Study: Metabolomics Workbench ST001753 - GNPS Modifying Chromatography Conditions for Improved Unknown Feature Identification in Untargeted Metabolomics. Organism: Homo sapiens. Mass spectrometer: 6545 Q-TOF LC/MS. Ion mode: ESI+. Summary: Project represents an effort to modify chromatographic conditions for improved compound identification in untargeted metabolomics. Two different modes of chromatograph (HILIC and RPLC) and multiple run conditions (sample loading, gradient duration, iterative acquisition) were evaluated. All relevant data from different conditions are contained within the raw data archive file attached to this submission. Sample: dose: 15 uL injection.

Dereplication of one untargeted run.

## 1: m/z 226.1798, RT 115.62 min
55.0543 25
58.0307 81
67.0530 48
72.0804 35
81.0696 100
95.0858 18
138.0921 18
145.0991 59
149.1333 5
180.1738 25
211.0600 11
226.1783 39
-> Composition C13H24NO2+; not identified further. (p = 0.96).
Peak formulas, by exact mass: 55.0543 = C4H7+; 72.0804 = C4H10N+; 81.0696 = C6H9+; 95.0858 = C7H11+; 138.0921 = C8H12NO+ (loss of C5H12O); 149.1333 = C11H17+ (loss of C2H7NO2); 180.1738 = C12H22N+ (loss of CH2O2); 226.1783 = precursor

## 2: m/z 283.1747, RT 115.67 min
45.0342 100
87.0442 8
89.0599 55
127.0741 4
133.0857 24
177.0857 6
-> Hexaethylene glycol, OCCOCCOCCOCCOCCOCCO or a close isomer (C12H26O7, [M+H]+). (p = 0.95).
Structure candidates for C12H26O7 [M+H]+, most likely first: Hexaethylene glycol, OCCOCCOCCOCCOCCOCCO (48%); something else (52%)
Peak formulas, by exact mass: 45.0342 = C2H5O+; 87.0442 = C4H7O2+; 89.0599 = C4H9O2+; 133.0857 = C6H13O3+

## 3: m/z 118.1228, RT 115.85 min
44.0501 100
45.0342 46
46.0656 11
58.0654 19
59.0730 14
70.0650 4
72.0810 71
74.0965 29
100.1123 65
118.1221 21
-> N,N-Diethylethanolamine, C6H15NO, [M+H]+, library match (level 2). SMILES CCN(CC)CCO Regioisomers cannot be ruled out by MS2.
Peak formulas, by exact mass: 44.0501 = C2H6N+ (loss of C4H10O); 45.0342 = C2H5O+ (loss of C4H11N); 46.0656 = C2H8N+ (loss of C4H8O); 58.0654 = C3H8N+ (loss of C3H8O); 70.0650 = C4H8N+ (loss of C2H8O); 72.0810 = C4H10N+ (loss of C2H6O); 74.0965 = C4H12N+ (loss of C2H4O); 100.1123 = C6H14N+ (loss of H2O); 118.1221 = precursor
